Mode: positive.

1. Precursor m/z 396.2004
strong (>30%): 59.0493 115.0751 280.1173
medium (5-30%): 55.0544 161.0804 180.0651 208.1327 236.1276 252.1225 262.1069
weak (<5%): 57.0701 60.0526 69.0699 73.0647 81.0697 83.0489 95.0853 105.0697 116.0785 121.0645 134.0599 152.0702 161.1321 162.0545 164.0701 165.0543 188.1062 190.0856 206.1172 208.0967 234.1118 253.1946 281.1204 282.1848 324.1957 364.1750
Likely formula C20H29NO7 ([M+H]+, ion C20H30NO7+). Retention 5.2 min.
Assigned peaks: 280.1173 C14H18NO5+ | 262.1069 C14H16NO4+ | 253.1946 C19H25+ | 252.1225 C13H18NO4+ | 236.1276 C13H18NO3+ | 234.1118 C13H16NO3+ | 208.1327 C12H18NO2+ | 180.0651 C9H10NO3+ | 161.0804 C7H13O4+ | 115.0751 C6H11O2+ | 105.0697 C8H9+ | 59.0493 C3H7O+ | 55.0544 C4H7+

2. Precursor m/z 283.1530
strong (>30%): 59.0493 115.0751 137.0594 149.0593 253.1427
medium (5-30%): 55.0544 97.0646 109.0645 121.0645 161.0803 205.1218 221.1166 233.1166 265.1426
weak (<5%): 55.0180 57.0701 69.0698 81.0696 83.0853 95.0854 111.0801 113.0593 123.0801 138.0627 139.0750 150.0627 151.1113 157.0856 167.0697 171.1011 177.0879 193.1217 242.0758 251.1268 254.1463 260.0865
Ion formula C15H23O5+; adduct and structure open. Retention 5.5 min.
Assigned peaks: 265.1426 C15H21O4+ (loss of H2O) | 253.1427 C14H21O4+ (loss of CH2O) | 233.1166 C14H17O3+ (loss of CH6O2) | 221.1166 C13H17O3+ (loss of C2H6O2) | 205.1218 C13H17O2+ (loss of C2H6O3) | 161.0803 C7H13O4+ | 151.1113 C10H15O+ | 149.0593 C9H9O2+ | 139.0750 C8H11O2+ | 137.0594 C8H9O2+ | 123.0801 C8H11O+ | 121.0645 C8H9O+ | 115.0751 C6H11O2+ | 109.0645 C7H9O+ | 97.0646 C6H9O+ | 59.0493 C3H7O+ | 55.0544 C4H7+

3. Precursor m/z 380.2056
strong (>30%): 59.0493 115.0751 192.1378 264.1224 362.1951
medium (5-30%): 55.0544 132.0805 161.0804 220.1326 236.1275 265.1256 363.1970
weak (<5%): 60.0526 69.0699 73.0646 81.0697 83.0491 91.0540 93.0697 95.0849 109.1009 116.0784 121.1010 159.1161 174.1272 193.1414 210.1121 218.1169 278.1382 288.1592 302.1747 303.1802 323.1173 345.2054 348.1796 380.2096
Likely formula C20H29NO6 ([M+H]+, ion C20H30NO6+). Retention 5.3 min.
Assigned peaks: 380.2096 C20H30NO6+ (precursor) | 362.1951 C20H28NO5+ (loss of H2O) | 348.1796 C19H26NO5+ (loss of CH4O) | 264.1224 C14H18NO4+ | 236.1275 C13H18NO3+ | 220.1326 C13H18NO2+ | 192.1378 C12H18NO+ | 161.0804 C7H13O4+ | 132.0805 C9H10N+ | 115.0751 C6H11O2+ | 91.0540 C7H7+ | 59.0493 C3H7O+ | 55.0544 C4H7+

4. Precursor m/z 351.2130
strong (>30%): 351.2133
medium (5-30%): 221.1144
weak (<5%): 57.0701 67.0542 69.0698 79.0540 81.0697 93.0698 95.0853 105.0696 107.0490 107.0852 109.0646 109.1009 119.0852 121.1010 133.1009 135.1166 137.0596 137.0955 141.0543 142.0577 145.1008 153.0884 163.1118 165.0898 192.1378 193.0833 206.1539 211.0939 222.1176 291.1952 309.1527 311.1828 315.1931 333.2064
Likely formula C18H32O5 ([M+Na]+, ion C18H32NaO5+). Retention 5.1 min.
Assigned peaks: 351.2133 C18H32NaO5+ (precursor) | 311.1828 C15H28NaO5+ (loss of C3H4) | 221.1144 C11H18NaO3+ | 193.0833 C9H14NaO3+ | 153.0884 C7H14NaO2+ | 141.0543 C7H9O3+ | 137.0596 C8H9O2+ | 135.1166 C10H15+ | 121.1010 C9H13+ | 119.0852 C9H11+ | 109.0646 C7H9O+ | 107.0852 C8H11+ | 107.0490 C7H7O+ | 95.0853 C7H11+ | 93.0698 C7H9+ | 81.0697 C6H9+ | 79.0540 C6H7+

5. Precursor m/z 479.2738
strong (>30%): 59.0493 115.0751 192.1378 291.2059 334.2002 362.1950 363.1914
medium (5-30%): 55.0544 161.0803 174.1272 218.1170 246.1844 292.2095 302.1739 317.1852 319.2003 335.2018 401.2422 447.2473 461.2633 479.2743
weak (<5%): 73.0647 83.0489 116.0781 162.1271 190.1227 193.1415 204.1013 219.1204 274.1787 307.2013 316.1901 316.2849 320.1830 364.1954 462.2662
Likely formula C25H38N2O7 ([M+H]+, ion C25H39N2O7+). Retention 5.4 min.
Assigned peaks: 479.2743 C25H39N2O7+ (precursor) | 461.2633 C25H37N2O6+ (loss of H2O) | 447.2473 C24H35N2O6+ (loss of CH4O) | 401.2422 C23H33N2O4+ (loss of C2H6O3) | 363.1914 C19H27N2O5+ | 362.1950 C20H28NO5+ | 334.2002 C19H28NO4+ | 319.2003 C18H27N2O3+ | 317.1852 C18H25N2O3+ | 302.1739 C18H24NO3+ | 291.2059 C17H27N2O2+ | 246.1844 C16H24NO+ | 218.1170 C13H16NO2+ | 204.1013 C12H14NO2+ | 192.1378 C12H18NO+ | 174.1272 C12H16N+ | 162.1271 C11H16N+ | 161.0803 C7H13O4+ | 115.0751 C6H11O2+ | 59.0493 C3H7O+ | 55.0544 C4H7+

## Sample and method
Organism or sample type: Alternaria
Instrument: Q Exactive
Extract: ethyl acetate
Material: fungal culture extract
Method: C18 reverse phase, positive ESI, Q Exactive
Time: 3 weeks
Study: Chemical and Genetic Fungal Diversity
